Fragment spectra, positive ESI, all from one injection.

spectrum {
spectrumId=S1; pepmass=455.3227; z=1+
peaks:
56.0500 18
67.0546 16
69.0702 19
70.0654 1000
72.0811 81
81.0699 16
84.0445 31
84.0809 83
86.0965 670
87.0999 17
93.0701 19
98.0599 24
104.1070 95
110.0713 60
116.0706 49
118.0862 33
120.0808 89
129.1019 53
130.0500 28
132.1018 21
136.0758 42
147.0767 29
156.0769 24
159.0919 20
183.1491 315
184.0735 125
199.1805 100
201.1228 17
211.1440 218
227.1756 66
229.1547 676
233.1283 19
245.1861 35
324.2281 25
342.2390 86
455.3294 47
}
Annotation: C23H43N4O5+; most likely C23H42N4O5 as [M+H]+. No structure assigned. Class: Polypeptides. Retention time: 203 s.
Annotated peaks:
- 342.2390 C17H32N3O4+
- 229.1547 C11H21N2O3+
- 227.1756 C12H23N2O2+
- 211.1440 C11H19N2O2+
- 199.1805 C11H23N2O+
- 183.1491 C10H19N2O+
- 136.0758 C8H10NO+
- 129.1019 C6H13N2O+
- 120.0808 C8H10N+
- 116.0706 C5H10NO2+
- 110.0713 C5H8N3+
- 104.1070 C5H14NO+
- 86.0965 C5H12N+
- 84.0809 C5H10N+
- 72.0811 C4H10N+
- 70.0654 C4H8N+

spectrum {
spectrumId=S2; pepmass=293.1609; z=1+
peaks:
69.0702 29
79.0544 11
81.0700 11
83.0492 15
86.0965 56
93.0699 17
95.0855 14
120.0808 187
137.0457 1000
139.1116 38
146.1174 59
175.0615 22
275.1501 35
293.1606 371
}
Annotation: C14H21N4O3+ fits the precursor and fragments; [M+H]+ of C14H20N4O3. Structure not assigned. Retention time: 204 s.
Annotated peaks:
- 293.1606 C14H21N4O3+ precursor
- 146.1174 C7H16NO2+
- 137.0457 C5H5N4O+
- 120.0808 C8H10N+
- 86.0965 C5H12N+

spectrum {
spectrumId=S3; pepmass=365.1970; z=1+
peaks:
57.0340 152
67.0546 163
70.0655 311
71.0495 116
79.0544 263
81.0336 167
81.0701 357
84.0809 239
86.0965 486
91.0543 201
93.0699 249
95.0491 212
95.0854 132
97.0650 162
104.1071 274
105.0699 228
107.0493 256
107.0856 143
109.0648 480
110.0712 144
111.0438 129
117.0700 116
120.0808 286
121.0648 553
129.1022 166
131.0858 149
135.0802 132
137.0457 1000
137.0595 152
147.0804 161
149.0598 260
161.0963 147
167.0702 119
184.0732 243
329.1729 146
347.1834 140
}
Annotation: No confident match or formula. Retention time: 206 s.

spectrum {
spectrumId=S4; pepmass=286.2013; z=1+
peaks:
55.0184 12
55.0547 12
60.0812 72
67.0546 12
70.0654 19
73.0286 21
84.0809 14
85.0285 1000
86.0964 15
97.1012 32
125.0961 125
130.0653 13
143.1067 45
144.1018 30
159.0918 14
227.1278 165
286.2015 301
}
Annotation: Ion formula C15H28NO4+; adduct and structure open. Retention time: 207 s.
Annotated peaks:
- 286.2015 C15H28NO4+ precursor
- 227.1278 C12H19O4+
- 143.1067 C8H15O2+
- 125.0961 C8H13O+
- 85.0285 C4H5O2+
- 60.0812 C3H10N+

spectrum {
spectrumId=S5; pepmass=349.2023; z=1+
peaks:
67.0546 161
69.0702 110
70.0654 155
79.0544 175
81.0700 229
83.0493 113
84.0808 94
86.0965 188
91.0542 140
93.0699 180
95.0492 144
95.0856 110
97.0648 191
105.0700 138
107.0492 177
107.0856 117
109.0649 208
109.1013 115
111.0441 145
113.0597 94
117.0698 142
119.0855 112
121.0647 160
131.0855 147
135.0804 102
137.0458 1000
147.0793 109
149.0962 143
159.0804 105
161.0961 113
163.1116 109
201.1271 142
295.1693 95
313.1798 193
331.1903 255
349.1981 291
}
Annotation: Formula only (level 4): C21H24N4O, [M+H]+. Retention time: 209 s.
Annotated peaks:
- 349.1981 C21H25N4O+ precursor
- 331.1903 C21H23N4+
- 201.1271 C14H17O+
- 163.1116 C11H15O+
- 161.0961 C11H13O+
- 159.0804 C11H11O+
- 149.0962 C10H13O+
- 147.0793 C8H9N3+•
- 137.0458 C5H5N4O+
- 135.0804 C9H11O+
- 131.0855 C10H11+
- 121.0647 C8H9O+
- 119.0855 C9H11+
- 117.0698 C9H9+
- 109.1013 C8H13+
- 109.0649 C7H9O+
- 107.0856 C8H11+
- 107.0492 C7H7O+
- 105.0700 C8H9+
- 97.0648 C6H9O+
- 95.0856 C7H11+
- 95.0492 C6H7O+
- 93.0699 C7H9+
- 91.0542 C7H7+
- 86.0965 C5H12N+
- 84.0808 C5H10N+
- 83.0493 C5H7O+
- 81.0700 C6H9+
- 79.0544 C6H7+
- 70.0654 C4H8N+
- 69.0702 C5H9+
- 67.0546 C5H7+

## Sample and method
Source given for the study: environmental samples
Instrument: Q Exactive
Study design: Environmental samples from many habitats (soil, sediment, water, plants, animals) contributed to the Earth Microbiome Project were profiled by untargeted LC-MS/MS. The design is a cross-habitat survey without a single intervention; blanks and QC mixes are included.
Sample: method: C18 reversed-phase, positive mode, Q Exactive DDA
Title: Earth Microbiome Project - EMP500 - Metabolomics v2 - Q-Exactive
